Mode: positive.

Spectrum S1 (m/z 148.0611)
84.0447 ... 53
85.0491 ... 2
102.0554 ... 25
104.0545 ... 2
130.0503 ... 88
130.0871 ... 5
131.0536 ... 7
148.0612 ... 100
Best structure, with high confidence: glutamic acid, NC(CCC(=O)O)C(=O)O (C5H9NO4, [M+H]+). Estimated probability 0.92. tR 17 s.
Annotated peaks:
- 84.0447: C4H6NO+ loss of CH2O2 + H2O
- 102.0554: C4H8NO2+ loss of CH2O2
- 130.0503: C5H8NO3+ loss of H2O
- 148.0612: C5H10NO4+ precursor
Candidates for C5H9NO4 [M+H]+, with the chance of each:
- glutamic acid, NC(CCC(=O)O)C(=O)O: 0.92
- not listed: 0.08

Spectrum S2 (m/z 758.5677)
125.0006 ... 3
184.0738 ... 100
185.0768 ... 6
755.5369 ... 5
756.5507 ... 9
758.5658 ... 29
PC 34:2, C42H80NO8P, [M+H]+; phosphatidylcholine by its class-specific fragments. tR 695 s.

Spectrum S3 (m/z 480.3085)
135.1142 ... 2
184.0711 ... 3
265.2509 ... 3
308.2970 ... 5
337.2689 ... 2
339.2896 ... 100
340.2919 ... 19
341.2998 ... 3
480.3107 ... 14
Level 3: LPE 18:1 | C23H46NO7P | [M+H]+. Double-bond position and branching are not determined. tR 510 s.
Annotated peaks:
- 339.2896: C21H39O3+
- 480.3107: C23H47NO7P+ precursor

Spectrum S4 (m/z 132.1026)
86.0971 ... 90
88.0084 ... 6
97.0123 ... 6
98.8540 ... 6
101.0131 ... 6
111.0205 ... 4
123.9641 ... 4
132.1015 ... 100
Likely formula C6H13NO2 ([M+H]+, ion C6H14NO2+). Class: Carboxylic acids and derivatives. Estimated probability 0.96. tR 611 s.
Annotated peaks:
- 86.0971: C5H12N+ loss of CH2O2
- 132.1015: C6H14NO2+ precursor
Candidates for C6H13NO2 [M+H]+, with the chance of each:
- Leucine, CC(C)CC(N)C(=O)O: 0.06
- Isoleucine, CCC(C)C(N)C(=O)O: 0.06
- Norleucine, CCCCC(N)C(=O)O: 0.04
- not listed: 0.84

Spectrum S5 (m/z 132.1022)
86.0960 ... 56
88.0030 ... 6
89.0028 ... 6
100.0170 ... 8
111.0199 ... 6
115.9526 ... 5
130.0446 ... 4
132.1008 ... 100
Likely formula C6H13NO2 ([M+H]+, ion C6H14NO2+). Class: Carboxylic acids and derivatives. Estimated probability 0.95. tR 575 s.
Annotated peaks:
- 86.0960: C5H12N+ loss of CH2O2
- 132.1008: C6H14NO2+ precursor
Candidates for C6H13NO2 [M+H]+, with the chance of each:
- Leucine, CC(C)CC(N)C(=O)O: 0.06
- Isoleucine, CCC(C)C(N)C(=O)O: 0.06
- Norleucine, CCCCC(N)C(=O)O: 0.04
- not listed: 0.84

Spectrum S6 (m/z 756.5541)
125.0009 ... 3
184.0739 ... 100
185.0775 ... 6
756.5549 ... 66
Level 3: PC 34:3 | C42H78NO8P | [M+H]+. tR 575 s.

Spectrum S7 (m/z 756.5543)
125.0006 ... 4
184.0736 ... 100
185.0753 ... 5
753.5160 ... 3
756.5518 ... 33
Lipid: PC 34:3 (C42H78NO8P, [M+H]+). tR 544 s.
Annotated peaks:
- 184.0736: C5H15NO4P+
- 756.5518: C42H79NO8P+ precursor

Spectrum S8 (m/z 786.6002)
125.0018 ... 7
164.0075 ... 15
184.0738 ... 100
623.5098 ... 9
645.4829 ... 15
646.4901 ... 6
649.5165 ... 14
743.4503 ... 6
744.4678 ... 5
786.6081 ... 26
PC 36:2, C44H84NO8P, [M+H]+; phosphatidylcholine by its class-specific fragments. tR 534 s.
Annotated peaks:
- 645.4829: C36H70O7P+

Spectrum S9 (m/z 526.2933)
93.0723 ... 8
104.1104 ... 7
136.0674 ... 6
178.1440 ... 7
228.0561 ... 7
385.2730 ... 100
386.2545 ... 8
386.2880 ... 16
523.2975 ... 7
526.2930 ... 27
lysophosphatidylethanolamine; LPE 22:6; C27H44NO7P; [M+H]+. tR 431 s.
Annotated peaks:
- 178.1440: C8H20NO3+
- 385.2730: C25H37O3+
- 526.2930: C27H45NO7P+ precursor

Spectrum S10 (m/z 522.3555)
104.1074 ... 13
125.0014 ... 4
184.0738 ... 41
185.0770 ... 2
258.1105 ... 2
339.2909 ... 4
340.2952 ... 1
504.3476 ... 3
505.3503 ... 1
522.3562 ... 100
lysophosphatidylcholine; LPC 18:1; C26H52NO7P; [M+H]+. tR 522 s.
Annotated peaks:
- 104.1074: C5H14NO+
- 522.3562: C26H53NO7P+ precursor

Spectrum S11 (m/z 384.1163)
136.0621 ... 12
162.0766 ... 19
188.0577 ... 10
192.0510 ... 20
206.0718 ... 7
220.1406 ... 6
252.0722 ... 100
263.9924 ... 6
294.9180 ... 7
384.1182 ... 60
Formula C14H17N5O8, ion [M+H]+. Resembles S-N6-succinyladenosine (O=C(O)CC(Nc1ncnc2c1ncn2C1OC(CO)C(O)C1O)C(=O)O) but not peak for peak; possibly an isomer. tR 199 s.
Annotated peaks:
- 136.0621: C5H6N5+
- 188.0577: C10H8N2O2+•
- 206.0718: C13H8N3+
- 252.0722: C9H10N5O4+
- 384.1182: C14H18N5O8+ precursor

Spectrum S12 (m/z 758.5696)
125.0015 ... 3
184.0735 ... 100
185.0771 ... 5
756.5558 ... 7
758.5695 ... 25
[M+H]+ of PC 34:2, C42H80NO8P (rule-based lipid annotation). tR 779 s.
Annotated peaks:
- 184.0735: C5H15NO4P+
- 758.5695: C42H81NO8P+ precursor

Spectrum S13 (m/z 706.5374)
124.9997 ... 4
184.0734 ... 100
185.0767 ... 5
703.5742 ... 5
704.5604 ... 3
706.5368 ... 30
Fragments are those of a phosphatidylcholine. Mass fits PC 30:0, C38H76NO8P, as [M+H]+. tR 705 s.
Annotated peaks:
- 124.9997: C2H6O4P+
- 184.0734: C5H15NO4P+
- 706.5368: C38H77NO8P+ precursor

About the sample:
Organism or sample type: Mus musculus
MS platform: Bruker impact HD (Q-TOF)
Study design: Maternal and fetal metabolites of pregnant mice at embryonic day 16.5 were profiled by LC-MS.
Run details: time: embryonic day 16.5
Study: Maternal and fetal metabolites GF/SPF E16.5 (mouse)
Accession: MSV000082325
